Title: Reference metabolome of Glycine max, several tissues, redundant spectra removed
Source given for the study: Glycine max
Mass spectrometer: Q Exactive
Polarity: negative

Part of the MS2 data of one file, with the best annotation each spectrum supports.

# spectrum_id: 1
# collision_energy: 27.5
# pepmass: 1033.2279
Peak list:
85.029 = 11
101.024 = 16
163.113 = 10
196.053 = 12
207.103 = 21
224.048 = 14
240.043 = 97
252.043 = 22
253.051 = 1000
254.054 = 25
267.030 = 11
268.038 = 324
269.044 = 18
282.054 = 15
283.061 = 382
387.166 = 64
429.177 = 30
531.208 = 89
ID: No annotation.

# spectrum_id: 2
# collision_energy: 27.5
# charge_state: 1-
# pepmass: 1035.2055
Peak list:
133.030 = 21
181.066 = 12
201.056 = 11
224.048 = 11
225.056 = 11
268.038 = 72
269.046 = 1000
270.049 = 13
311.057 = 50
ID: Composition C48H43O26-; not identified further. Class: Isoflavonoids. Confidence 0.99.
Possible structures for C24H22O13 [2M-H]- (probability): Malonylgenistin, O=C(O)CC(=O)OCC1OC(Oc2cc(O)c3c(=O)c(-c4ccc(O)cc4)coc3c2)C(O)C(O)C1O, p=0.30; something else, p=0.70
Fragment ions: 269.046 = C15H9O5-; 311.057 = C17H11O6-

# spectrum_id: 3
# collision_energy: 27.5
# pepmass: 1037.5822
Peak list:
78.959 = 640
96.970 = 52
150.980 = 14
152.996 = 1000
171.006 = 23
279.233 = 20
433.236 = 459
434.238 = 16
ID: Not annotated.

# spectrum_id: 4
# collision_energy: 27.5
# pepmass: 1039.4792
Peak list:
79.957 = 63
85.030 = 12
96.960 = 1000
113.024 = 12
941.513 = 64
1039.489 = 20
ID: Unassigned.

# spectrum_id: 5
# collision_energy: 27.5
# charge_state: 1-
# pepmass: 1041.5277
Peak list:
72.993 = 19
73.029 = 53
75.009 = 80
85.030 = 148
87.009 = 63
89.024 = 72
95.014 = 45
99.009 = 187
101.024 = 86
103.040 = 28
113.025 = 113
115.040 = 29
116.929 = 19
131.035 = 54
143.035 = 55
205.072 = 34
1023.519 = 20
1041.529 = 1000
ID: C52H81O21-; most likely C52H82O21 as [M-H]-. No structure assigned. Confidence 0.87.
Fragment ions: 72.993 = C2HO3-; 73.029 = C3H5O2-; 75.009 = C2H3O3-; 85.030 = C4H5O2-; 87.009 = C3H3O3-; 89.024 = C3H5O3-; 95.014 = C5H3O2-; 99.009 = C4H3O3-; 101.024 = C4H5O3-; 103.040 = C4H7O3-; 113.025 = C5H5O3-; 115.040 = C5H7O3-; 131.035 = C5H7O4-; 143.035 = C6H7O4-; 205.072 = C8H13O6-; 1023.519 = C52H79O20- loss of H2O; 1041.529 = C52H81O21- (precursor)

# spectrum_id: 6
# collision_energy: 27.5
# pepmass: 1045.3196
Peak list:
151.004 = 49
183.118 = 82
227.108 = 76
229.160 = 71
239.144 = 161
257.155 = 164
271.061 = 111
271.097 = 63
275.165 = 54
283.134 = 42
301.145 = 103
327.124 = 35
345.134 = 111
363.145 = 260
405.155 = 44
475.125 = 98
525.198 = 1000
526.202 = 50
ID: Not annotated.

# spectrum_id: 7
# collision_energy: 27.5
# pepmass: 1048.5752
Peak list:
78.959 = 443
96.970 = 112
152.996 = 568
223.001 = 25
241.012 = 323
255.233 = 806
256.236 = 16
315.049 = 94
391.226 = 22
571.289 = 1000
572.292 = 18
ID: Not annotated.

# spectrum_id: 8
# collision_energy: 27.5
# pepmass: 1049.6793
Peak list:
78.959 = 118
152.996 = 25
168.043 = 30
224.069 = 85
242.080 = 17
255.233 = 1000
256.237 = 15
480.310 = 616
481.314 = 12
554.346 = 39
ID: Unassigned.

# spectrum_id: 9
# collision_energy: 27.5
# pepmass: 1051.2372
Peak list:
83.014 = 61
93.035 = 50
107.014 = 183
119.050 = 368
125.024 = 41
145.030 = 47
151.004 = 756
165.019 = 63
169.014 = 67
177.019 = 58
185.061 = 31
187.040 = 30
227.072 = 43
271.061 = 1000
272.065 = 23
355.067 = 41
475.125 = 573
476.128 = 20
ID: Unknown.

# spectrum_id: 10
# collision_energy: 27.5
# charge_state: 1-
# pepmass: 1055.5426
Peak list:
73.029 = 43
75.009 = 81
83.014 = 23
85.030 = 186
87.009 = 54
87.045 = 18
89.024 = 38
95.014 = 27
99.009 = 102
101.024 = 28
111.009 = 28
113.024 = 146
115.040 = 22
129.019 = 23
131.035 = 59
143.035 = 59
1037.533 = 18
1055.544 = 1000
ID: C53H83O21-; most likely C53H84O21 as [M-H]-. No structure assigned. Confidence 0.99.
Fragment ions: 73.029 = C3H5O2-; 75.009 = C2H3O3-; 83.014 = C4H3O2-; 85.030 = C4H5O2-; 87.009 = C3H3O3-; 87.045 = C4H7O2-; 89.024 = C3H5O3-; 95.014 = C5H3O2-; 99.009 = C4H3O3-; 101.024 = C4H5O3-; 111.009 = C5H3O3-; 113.024 = C5H5O3-; 115.040 = C5H7O3-; 129.019 = C5H5O4-; 131.035 = C5H7O4-; 143.035 = C6H7O4-; 1037.533 = C53H81O20- loss of H2O; 1055.544 = C53H83O21- (precursor)

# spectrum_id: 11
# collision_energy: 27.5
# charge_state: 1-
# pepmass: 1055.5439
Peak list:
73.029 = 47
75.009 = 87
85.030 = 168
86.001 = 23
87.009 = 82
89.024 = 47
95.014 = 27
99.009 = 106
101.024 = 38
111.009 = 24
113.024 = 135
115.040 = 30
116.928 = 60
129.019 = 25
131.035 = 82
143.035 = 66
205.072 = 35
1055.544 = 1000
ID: C53H83O21-; most likely C53H84O21 as [M-H]-. No structure assigned. Confidence 0.99.
Fragment ions: 73.029 = C3H5O2-; 75.009 = C2H3O3-; 85.030 = C4H5O2-; 87.009 = C3H3O3-; 89.024 = C3H5O3-; 95.014 = C5H3O2-; 99.009 = C4H3O3-; 101.024 = C4H5O3-; 111.009 = C5H3O3-; 113.024 = C5H5O3-; 115.040 = C5H7O3-; 129.019 = C5H5O4-; 131.035 = C5H7O4-; 143.035 = C6H7O4-; 205.072 = C8H13O6-; 1055.544 = C53H83O21- (precursor)

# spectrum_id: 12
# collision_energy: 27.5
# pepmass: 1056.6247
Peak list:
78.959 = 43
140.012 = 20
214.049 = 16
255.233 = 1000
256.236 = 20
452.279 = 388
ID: Unknown.

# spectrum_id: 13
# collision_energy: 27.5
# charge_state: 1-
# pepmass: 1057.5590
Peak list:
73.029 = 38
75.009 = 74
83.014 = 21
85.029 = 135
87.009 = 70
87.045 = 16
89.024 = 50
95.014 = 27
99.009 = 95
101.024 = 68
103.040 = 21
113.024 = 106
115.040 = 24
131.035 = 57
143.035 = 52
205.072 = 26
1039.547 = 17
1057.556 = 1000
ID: C53H85O21-; most likely C53H86O21 as [M-H]-. No structure assigned. Confidence 0.98.
Fragment ions: 73.029 = C3H5O2-; 75.009 = C2H3O3-; 83.014 = C4H3O2-; 85.029 = C4H5O2-; 87.009 = C3H3O3-; 87.045 = C4H7O2-; 89.024 = C3H5O3-; 95.014 = C5H3O2-; 99.009 = C4H3O3-; 101.024 = C4H5O3-; 103.040 = C4H7O3-; 113.024 = C5H5O3-; 115.040 = C5H7O3-; 131.035 = C5H7O4-; 143.035 = C6H7O4-; 205.072 = C8H13O6-; 1039.547 = C53H83O20- loss of H2O; 1057.556 = C53H85O21- (precursor)

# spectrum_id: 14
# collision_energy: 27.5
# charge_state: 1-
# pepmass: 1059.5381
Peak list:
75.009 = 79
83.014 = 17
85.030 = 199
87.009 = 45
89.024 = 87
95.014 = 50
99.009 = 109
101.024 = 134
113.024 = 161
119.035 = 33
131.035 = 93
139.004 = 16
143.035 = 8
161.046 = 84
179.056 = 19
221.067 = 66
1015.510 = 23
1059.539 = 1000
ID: C52H83O22-; most likely C52H84O22 as [M-H]-. No structure assigned. Class: Prenol lipids. Confidence 0.98.
Fragment ions: 75.009 = C2H3O3-; 83.014 = C4H3O2-; 85.030 = C4H5O2-; 87.009 = C3H3O3-; 89.024 = C3H5O3-; 95.014 = C5H3O2-; 99.009 = C4H3O3-; 101.024 = C4H5O3-; 113.024 = C5H5O3-; 119.035 = C4H7O4-; 131.035 = C5H7O4-; 143.035 = C6H7O4-; 161.046 = C6H9O5-; 179.056 = C6H11O6-; 221.067 = C8H13O7-; 1015.510 = C50H79O21- loss of C2H4O; 1059.539 = C52H83O22- (precursor)

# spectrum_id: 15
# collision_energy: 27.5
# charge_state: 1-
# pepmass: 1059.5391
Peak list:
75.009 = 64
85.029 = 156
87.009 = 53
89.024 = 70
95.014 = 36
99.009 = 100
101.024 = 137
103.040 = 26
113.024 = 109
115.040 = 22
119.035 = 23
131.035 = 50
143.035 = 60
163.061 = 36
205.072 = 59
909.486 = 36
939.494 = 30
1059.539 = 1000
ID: C52H83O22-; most likely C52H84O22 as [M-H]-. No structure assigned. Confidence 0.95.
Fragment ions: 75.009 = C2H3O3-; 85.029 = C4H5O2-; 87.009 = C3H3O3-; 89.024 = C3H5O3-; 95.014 = C5H3O2-; 99.009 = C4H3O3-; 101.024 = C4H5O3-; 103.040 = C4H7O3-; 113.024 = C5H5O3-; 115.040 = C5H7O3-; 119.035 = C4H7O4-; 131.035 = C5H7O4-; 143.035 = C6H7O4-; 163.061 = C6H11O5-; 205.072 = C8H13O6-; 909.486 = C47H73O17- loss of C5H10O5; 939.494 = C48H75O18- loss of C4H8O4; 1059.539 = C52H83O22- (precursor)

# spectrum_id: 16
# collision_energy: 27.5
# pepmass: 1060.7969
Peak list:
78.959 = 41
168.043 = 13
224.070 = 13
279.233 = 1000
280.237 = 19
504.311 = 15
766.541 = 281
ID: Not annotated.

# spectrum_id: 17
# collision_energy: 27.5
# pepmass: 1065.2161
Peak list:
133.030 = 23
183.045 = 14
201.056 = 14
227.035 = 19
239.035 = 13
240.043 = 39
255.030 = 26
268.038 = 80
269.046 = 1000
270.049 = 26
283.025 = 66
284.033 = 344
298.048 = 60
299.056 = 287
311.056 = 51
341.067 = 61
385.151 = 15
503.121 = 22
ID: No confident match or formula.

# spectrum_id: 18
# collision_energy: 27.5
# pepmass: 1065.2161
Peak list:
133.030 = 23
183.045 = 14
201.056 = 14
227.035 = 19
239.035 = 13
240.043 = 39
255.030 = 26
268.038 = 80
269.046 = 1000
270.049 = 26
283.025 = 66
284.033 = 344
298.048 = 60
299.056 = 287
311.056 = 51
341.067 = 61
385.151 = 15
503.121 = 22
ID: No annotation.

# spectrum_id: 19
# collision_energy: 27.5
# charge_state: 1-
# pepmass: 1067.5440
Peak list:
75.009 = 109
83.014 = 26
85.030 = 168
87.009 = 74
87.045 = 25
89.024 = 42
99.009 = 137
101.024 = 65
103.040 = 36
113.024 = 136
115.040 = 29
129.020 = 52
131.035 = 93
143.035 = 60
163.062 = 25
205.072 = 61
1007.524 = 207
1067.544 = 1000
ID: Composition C54H83O21-; not identified further. Class: Prenol lipids. Confidence 0.93.
Fragment ions: 75.009 = C2H3O3-; 83.014 = C4H3O2-; 85.030 = C4H5O2-; 87.009 = C3H3O3-; 87.045 = C4H7O2-; 89.024 = C3H5O3-; 99.009 = C4H3O3-; 101.024 = C4H5O3-; 103.040 = C4H7O3-; 113.024 = C5H5O3-; 115.040 = C5H7O3-; 129.020 = C5H5O4-; 131.035 = C5H7O4-; 143.035 = C6H7O4-; 163.062 = C6H11O5-; 205.072 = C8H13O6-; 1007.524 = C52H79O19- loss of C2H4O2; 1067.544 = C54H83O21- (precursor)

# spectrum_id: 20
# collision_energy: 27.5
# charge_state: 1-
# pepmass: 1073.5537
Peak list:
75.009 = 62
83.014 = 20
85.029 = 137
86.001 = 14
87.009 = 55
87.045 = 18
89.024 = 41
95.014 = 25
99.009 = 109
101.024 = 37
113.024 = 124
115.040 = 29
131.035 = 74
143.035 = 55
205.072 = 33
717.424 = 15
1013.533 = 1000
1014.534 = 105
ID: C53H85O22-; most likely C51H82O20 as [M+CH3COO]-. No structure assigned. Class: Organooxygen compounds. Confidence 0.94.
Fragment ions: 75.009 = C2H3O3-; 85.029 = C4H5O2-; 87.009 = C3H3O3-; 89.024 = C3H5O3-; 99.009 = C4H3O3-; 113.024 = C5H5O3-; 131.035 = C5H7O4-; 143.035 = C6H7O4-; 1013.533 = C51H81O20- loss of C2H4O2

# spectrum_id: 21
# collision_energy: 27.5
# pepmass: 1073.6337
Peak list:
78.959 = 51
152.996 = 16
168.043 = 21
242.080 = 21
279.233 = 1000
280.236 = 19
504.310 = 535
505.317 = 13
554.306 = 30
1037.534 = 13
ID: No annotation.

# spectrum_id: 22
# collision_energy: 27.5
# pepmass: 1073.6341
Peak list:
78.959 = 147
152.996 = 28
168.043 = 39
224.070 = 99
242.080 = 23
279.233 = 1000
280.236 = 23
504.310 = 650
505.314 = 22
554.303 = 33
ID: No annotation.

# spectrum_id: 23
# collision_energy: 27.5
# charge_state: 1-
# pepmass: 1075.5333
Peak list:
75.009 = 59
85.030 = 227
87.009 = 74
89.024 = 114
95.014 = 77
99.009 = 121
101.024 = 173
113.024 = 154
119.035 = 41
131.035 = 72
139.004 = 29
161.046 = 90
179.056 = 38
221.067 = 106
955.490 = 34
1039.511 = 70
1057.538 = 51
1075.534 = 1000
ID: C52H83O23-; most likely C52H84O23 as [M-H]-. No structure assigned. Confidence 0.96.
Fragment ions: 75.009 = C2H3O3-; 85.030 = C4H5O2-; 87.009 = C3H3O3-; 89.024 = C3H5O3-; 95.014 = C5H3O2-; 99.009 = C4H3O3-; 101.024 = C4H5O3-; 113.024 = C5H5O3-; 119.035 = C4H7O4-; 131.035 = C5H7O4-; 161.046 = C6H9O5-; 179.056 = C6H11O6-; 221.067 = C8H13O7-; 955.490 = C48H75O19- loss of C4H8O4; 1039.511 = C52H79O21- loss of 2 H2O; 1075.534 = C52H83O23- (precursor)

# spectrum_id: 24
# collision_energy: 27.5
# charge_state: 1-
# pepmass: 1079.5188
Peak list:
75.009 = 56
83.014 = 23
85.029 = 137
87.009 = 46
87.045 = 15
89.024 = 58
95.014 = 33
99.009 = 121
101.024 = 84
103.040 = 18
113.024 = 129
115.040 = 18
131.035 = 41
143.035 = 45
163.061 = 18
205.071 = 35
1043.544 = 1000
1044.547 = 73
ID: C52H84ClO21-; most likely C52H84O21 as [M+Cl]-. No structure assigned. Class: Prenol lipids. Confidence 0.96.
Possible structures for C52H84O21 [M+Cl]- (probability): Jujuboside B, CC(C)=CC1CC(C)(O)C2C3CCC4C5(C)CCC(OC6OCC(O)C(OC7OC(CO)C(O)C(O)C7OC7OCC(O)C(O)C7O)C6OC6OC(C)C(O)C(O)C6O)C(C)(C)C5CCC4(C)C34COC2(C4)O1, p=0.17; CC1OC(OC2C(O)C(CO)OC(OC3COC(OC4CCC5(C)C(CCC6(C)C5CCC57OCC8(CCC(C)(C=O)CC85)C(O)CC67C)C4(C)C)C(O)C3O)C2OC2OCC(O)C(O)C2O)C(O)C(O)C1O, p=0.15; something else, p=0.68
Fragment ions: 75.009 = C2H3O3-; 85.029 = C4H5O2-; 87.009 = C3H3O3-; 89.024 = C3H5O3-; 99.009 = C4H3O3-; 101.024 = C4H5O3-; 113.024 = C5H5O3-; 131.035 = C5H7O4-; 143.035 = C6H7O4-; 1043.544 = C52H83O21- loss of HCl

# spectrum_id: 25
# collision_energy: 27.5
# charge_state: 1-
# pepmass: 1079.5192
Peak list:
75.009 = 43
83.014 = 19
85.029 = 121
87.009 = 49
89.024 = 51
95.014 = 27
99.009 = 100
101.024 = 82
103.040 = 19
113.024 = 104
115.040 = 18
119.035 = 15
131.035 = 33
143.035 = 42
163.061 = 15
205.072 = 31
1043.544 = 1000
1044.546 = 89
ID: C52H84ClO21-; most likely C52H84O21 as [M+Cl]-. No structure assigned. Class: Prenol lipids. Confidence 0.96.
Possible structures for C52H84O21 [M+Cl]- (probability): Jujuboside B, CC(C)=CC1CC(C)(O)C2C3CCC4C5(C)CCC(OC6OCC(O)C(OC7OC(CO)C(O)C(O)C7OC7OCC(O)C(O)C7O)C6OC6OC(C)C(O)C(O)C6O)C(C)(C)C5CCC4(C)C34COC2(C4)O1, p=0.17; CC1OC(OC2C(O)C(CO)OC(OC3COC(OC4CCC5(C)C(CCC6(C)C5CCC57OCC8(CCC(C)(C=O)CC85)C(O)CC67C)C4(C)C)C(O)C3O)C2OC2OCC(O)C(O)C2O)C(O)C(O)C1O, p=0.15; something else, p=0.68
Fragment ions: 75.009 = C2H3O3-; 85.029 = C4H5O2-; 87.009 = C3H3O3-; 89.024 = C3H5O3-; 99.009 = C4H3O3-; 101.024 = C4H5O3-; 113.024 = C5H5O3-; 143.035 = C6H7O4-; 1043.544 = C52H83O21- loss of HCl

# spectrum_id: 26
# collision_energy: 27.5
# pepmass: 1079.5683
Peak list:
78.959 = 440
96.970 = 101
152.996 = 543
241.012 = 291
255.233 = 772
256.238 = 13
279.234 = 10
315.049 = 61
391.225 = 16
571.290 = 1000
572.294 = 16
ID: Unknown.

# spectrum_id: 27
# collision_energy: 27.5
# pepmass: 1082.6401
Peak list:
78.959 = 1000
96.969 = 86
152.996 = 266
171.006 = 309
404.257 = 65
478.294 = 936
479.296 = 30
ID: Unassigned.

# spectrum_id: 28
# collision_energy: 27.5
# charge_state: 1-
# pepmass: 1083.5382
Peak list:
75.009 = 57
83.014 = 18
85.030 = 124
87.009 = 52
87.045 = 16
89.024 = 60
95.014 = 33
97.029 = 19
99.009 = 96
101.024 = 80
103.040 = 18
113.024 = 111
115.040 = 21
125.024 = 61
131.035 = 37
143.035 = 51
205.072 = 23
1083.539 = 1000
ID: C54H83O22-; most likely C54H84O22 as [M-H]-. No structure assigned. Confidence 0.94.
Fragment ions: 75.009 = C2H3O3-; 83.014 = C4H3O2-; 85.030 = C4H5O2-; 87.009 = C3H3O3-; 87.045 = C4H7O2-; 89.024 = C3H5O3-; 95.014 = C5H3O2-; 97.029 = C5H5O2-; 99.009 = C4H3O3-; 101.024 = C4H5O3-; 103.040 = C4H7O3-; 113.024 = C5H5O3-; 115.040 = C5H7O3-; 125.024 = C6H5O3-; 131.035 = C5H7O4-; 143.035 = C6H7O4-; 205.072 = C8H13O6-; 1083.539 = C54H83O22- (precursor)

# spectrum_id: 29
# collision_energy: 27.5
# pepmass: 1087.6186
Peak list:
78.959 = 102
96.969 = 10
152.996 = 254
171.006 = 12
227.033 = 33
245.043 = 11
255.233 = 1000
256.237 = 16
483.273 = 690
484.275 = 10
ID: Unknown.
